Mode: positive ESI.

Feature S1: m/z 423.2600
• 423.2557;24 = C21H35N4O5+ precursor
• 373.6513;4
• 326.2069;14 = C16H28N3O4+
• 229.1542;31 = C11H21N2O3+
• 226.2061;4
• 195.1128;5 = C10H15N2O2+
• 167.1175;4 = C9H15N2O+
• 126.0549;14 = C6H8NO2+
• 98.0600;28 = C5H8NO+
• 70.0651;100 = C4H8N+
Assignment: Ion C21H35N4O5+, likely [M+H]+ of C21H34N4O5; structure open. RT 230 s.
Structure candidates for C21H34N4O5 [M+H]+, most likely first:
CC(C)CC(NC(=O)C1CCCN1C(=O)C1CCCN1C(=O)C1CCCN1)C(=O)O (in silico): 0.09
CCC(C)C(NC(=O)C1CCCN1C(=O)C1CCCN1C(=O)C1CCCN1)C(=O)O (in silico): 0.09
none of these: 0.82

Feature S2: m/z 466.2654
• 269.1744;100 = C15H25O4+
• 251.1637;20 = C15H23O3+
• 233.1531;20 = C15H21O2+
• 193.1220;7 = C12H17O2+
• 135.0802;7 = C9H11O+
• 129.1024;7
• 110.0714;7
• 107.0853;8 = C8H11+
• 95.0855;7 = C7H11+
• 93.0697;7 = C7H9+
• 86.0962;7
• 85.0283;13 = C4H5O2+
• 81.0699;7 = C6H9+
• 70.0652;15
Assignment: Composition C21H40NO10+; not identified further. RT 215 s.

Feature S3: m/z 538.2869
• 538.2871;34 = C25H40N5O8+ precursor
• 441.2336;11 = C20H33N4O7+
• 344.1812;7 = C15H26N3O6+
• 303.9592;4
• 211.1442;5 = C11H19N2O2+
• 195.1126;4 = C10H15N2O2+
• 183.1491;18 = C10H19N2O+
• 169.1336;5 = C9H17N2O+
• 126.0550;15 = C6H8NO2+
• 98.0600;31 = C5H8NO+
• 86.0962;15 = C5H12N+
• 84.0805;6 = C5H10N+
• 72.0808;5 = C4H10N+
• 70.0651;100 = C4H8N+
Assignment: Ion C25H40N5O8+, likely [M+H]+ of C25H39N5O8; structure open. RT 220 s.
Structure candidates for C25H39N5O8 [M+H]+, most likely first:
CC(C)CC(NC(=O)C1CCCN1C(=O)C1CCCN1C(=O)C1CCCN1)C(=O)NC(CC(=O)O)C(=O)O (in silico): 0.09
CCC(C)C(NC(=O)C1CCCN1C(=O)C1CCCN1C(=O)C1CCCN1)C(=O)NC(CC(=O)O)C(=O)O (in silico): 0.03
none of these: 0.88

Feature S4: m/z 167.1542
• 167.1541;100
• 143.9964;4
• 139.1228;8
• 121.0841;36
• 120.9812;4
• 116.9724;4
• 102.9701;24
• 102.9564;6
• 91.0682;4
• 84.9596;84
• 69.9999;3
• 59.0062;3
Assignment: Unassigned. RT 390 s.

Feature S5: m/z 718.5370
• 597.7784;8
• 577.5179;100 = C37H69O4+
• 547.8175;6
• 109.1015;8 = C8H13+
• 97.1009;9 = C7H13+
• 95.0854;17 = C7H11+
• 85.1011;9 = C6H13+
• 83.0854;11 = C6H11+
• 81.0698;21 = C6H9+
• 71.0854;14 = C5H11+
• 69.0698;20 = C5H9+
• 67.0542;14 = C5H7+
• 57.0701;16 = C4H9+
• 55.0544;10 = C4H7+
Assignment: [M+H]+ of PE 34:1, C39H76NO8P (rule-based lipid annotation). RT 477 s.

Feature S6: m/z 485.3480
• 485.3477;100 = C28H45N4O3+ precursor
• 264.1289;6
• 185.0371;6
• 175.1191;7 = C6H15N4O2+
• 158.0917;8 = C6H12N3O2+
• 116.0707;16 = C5H10NO2+
• 112.0868;9 = C5H10N3+
• 104.9257;6
• 95.9202;5
• 79.0543;10 = C6H7+
• 70.0650;42 = C4H8N+
• 60.0557;8
Assignment: Composition C28H45N4O3+; not identified further. RT 403 s.

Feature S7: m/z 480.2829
• 480.2801;41 = C23H38N5O6+ precursor
• 383.2269;18
• 286.1755;13 = C13H24N3O4+
• 197.1284;14 = C10H17N2O2+
• 195.1128;8 = C10H15N2O2+
• 169.1333;18 = C9H17N2O+
• 167.1183;5 = C9H15N2O+
• 129.1020;5 = C6H13N2O+
• 126.0548;13 = C6H8NO2+
• 98.0600;26 = C5H8NO+
• 86.0963;8 = C5H12N+
• 84.0807;11 = C5H10N+
• 72.0807;11 = C4H10N+
• 70.0651;100 = C4H8N+
Assignment: Ion C23H38N5O6+, likely [M+H]+ of C23H37N5O6; structure open. RT 203 s.
Structure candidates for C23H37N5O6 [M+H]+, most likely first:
CC(NC(=O)C(NC(=O)C1CCCN1C(=O)C1CCCN1C(=O)C1CCCN1)C(C)C)C(=O)O (in silico): 0.16
none of these: 0.84

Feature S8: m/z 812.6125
• 812.6153;3 = C46H87NO8P+ precursor
• 184.0731;100 = C5H15NO4P+
• 146.9813;3
• 124.9999;20 = C2H6O4P+
• 86.0963;27 = C5H12N+
• 71.0729;3
• 60.0809;5 = C3H10N+
Assignment: Lipid PC 38:3 (C46H86NO8P, [M+H]+); chains and positions are not fixed. RT 546 s.

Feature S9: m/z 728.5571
• 390.2759;25 = C20H41NO4P+
• 339.2885;100 = C21H39O3+
• 135.1166;10 = C10H15+
• 121.1009;12 = C9H13+
• 109.1009;11 = C8H13+
• 97.1012;11 = C7H13+
• 95.0854;23 = C7H11+
• 93.0698;13 = C7H9+
• 83.0854;20 = C6H11+
• 81.0698;26 = C6H9+
• 79.0542;11 = C6H7+
• 69.0698;28 = C5H9+
• 67.0543;26 = C5H7+
• 55.0544;18 = C4H7+
Assignment: Ion C41H79NO7P+, likely [M+H]+ of C41H78NO7P; structure open. RT 569 s.

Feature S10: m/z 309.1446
• 309.1438;8 = C15H21N2O5+ precursor
• 292.1192;5
• 186.0917;6 = C12H12NO+
• 180.1018;50 = C10H14NO2+
• 131.0495;4
• 130.0500;3
• 121.0651;7 = C8H9O+
• 120.0807;100 = C8H10N+
• 84.0443;25 = C4H6NO+
Assignment: Ion C15H21N2O5+, likely [M+H]+ of C15H20N2O5; structure open. Class: Carboxylic acids and derivatives. RT 241 s.
Structure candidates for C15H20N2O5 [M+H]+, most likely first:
COC(=O)C(Cc1ccccc1)NC(=O)CCC(N)C(=O)O (in silico): 0.23
none of these: 0.77

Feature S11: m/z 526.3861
• 526.3865;37 = C26H57NO7P+ precursor
• 184.0731;16 = C5H15NO4P+
• 124.9998;10 = C2H6O4P+
• 104.1069;100 = C5H14NO+
• 86.0963;24 = C5H12N+
• 71.0729;3
• 60.0809;8 = C3H10N+
Assignment: Composition C26H57NO7P+; not identified further. Class: Glycerophospholipids. RT 481 s.

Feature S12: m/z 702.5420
• 364.2613;27 = C18H39NO4P+
• 339.2886;100 = C21H39O3+
• 313.2736;34 = C19H37O3+
• 97.1010;21 = C7H13+
• 95.0854;42 = C7H11+
• 93.0698;27 = C7H9+
• 83.0854;34 = C6H11+
• 81.0698;40 = C6H9+
• 79.0540;18 = C6H7+
• 69.0698;58 = C5H9+
• 67.0543;34 = C5H7+
• 57.0700;40 = C4H9+
• 57.0337;18 = C3H5O+
• 55.0544;49 = C4H7+
Assignment: Composition C39H77NO7P+; not identified further. RT 556 s.

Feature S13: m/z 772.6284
• 754.6137;8
• 592.5646;26 = C38H74NO3+
• 576.5695;9 = C38H74NO2+
• 574.5556;50 = C38H72NO2+
• 562.5574;10
• 282.2786;7 = C18H36NO+
• 264.2682;100 = C18H34N+
• 252.2677;13 = C17H34N+
• 184.0730;7
• 95.0854;5 = C7H11+
• 82.0651;13 = C5H8N+
• 81.0698;6 = C6H9+
• 69.0699;4
• 56.0497;8 = C3H6N+
Assignment: Ion C44H86NO9+, likely [M+H]+ of C44H85NO9; structure open. RT 552 s.

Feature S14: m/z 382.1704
• 220.1391;5
• 220.1176;100 = C9H18NO5+
• 206.0444;19 = C10H8NO4+
• 202.1073;15 = C9H16NO4+
• 184.0965;11 = C9H14NO3+
• 178.0498;12 = C9H8NO3+
• 124.0755;9 = C7H10NO+
• 116.0342;7 = C4H6NO3+
• 98.0234;7 = C4H4NO2+
• 90.0548;54 = C3H8NO2+
• 85.0645;4 = C5H9O+
• 85.0281;5 = C4H5O2+
• 72.0443;9 = C3H6NO+
• 70.0651;14 = C4H8N+
Assignment: Composition C15H28NO10+; not identified further. RT 178 s.

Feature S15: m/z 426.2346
• 426.2326;8 = C19H32N5O6+ precursor
• 351.2023;7 = C17H27N4O4+
• 323.2043;8
• 272.1573;8
• 252.1325;6
• 169.1343;6 = C9H17N2O+
• 155.0814;36 = C7H11N2O2+
• 129.1026;6 = C6H13N2O+
• 127.0864;49 = C6H11N2O+
• 85.8859;5
• 70.0651;100 = C4H8N+
Assignment: Ion C19H32N5O6+, likely [M+H]+ of C19H31N5O6; structure open. Class: Polypeptides. RT 192 s.
Structure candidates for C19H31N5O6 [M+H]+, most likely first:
CC(C)C(NC(=O)C1CCCN1C(=O)C1CCCN1C(=O)CN)C(=O)NCC(=O)O (in silico): 0.17
CC(C)C(NC(=O)C1CCCN1C(=O)CNC(=O)C1CCCN1C(=O)CN)C(=O)O (in silico): 0.07
none of these: 0.76

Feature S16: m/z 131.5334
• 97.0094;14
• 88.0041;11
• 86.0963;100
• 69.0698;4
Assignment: No annotation. RT 407 s.

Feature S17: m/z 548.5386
• 548.5397;8 = C36H70NO2+ precursor
• 282.2788;10 = C18H36NO+
• 264.2681;100 = C18H34N+
• 252.2684;9 = C17H34N+
• 96.0806;4 = C6H10N+
• 95.0854;4 = C7H11+
• 93.0697;4 = C7H9+
• 82.0650;24 = C5H8N+
• 81.0698;4 = C6H9+
• 79.0542;5 = C6H7+
• 69.0698;3
• 67.0543;4 = C5H7+
• 57.0701;4
• 56.0497;5 = C3H6N+
Assignment: ceramide; Cer 18:1;O2/18:0; C36H71NO3; [M+H-H2O]+. RT 599 s.

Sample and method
Organism: Mus musculus
Mass spectrometer: Q Exactive
Sample metadata: extract: 70% methanol; material: kidney; genotype: wild type
Dataset: BAAT knockout mouse metabolome
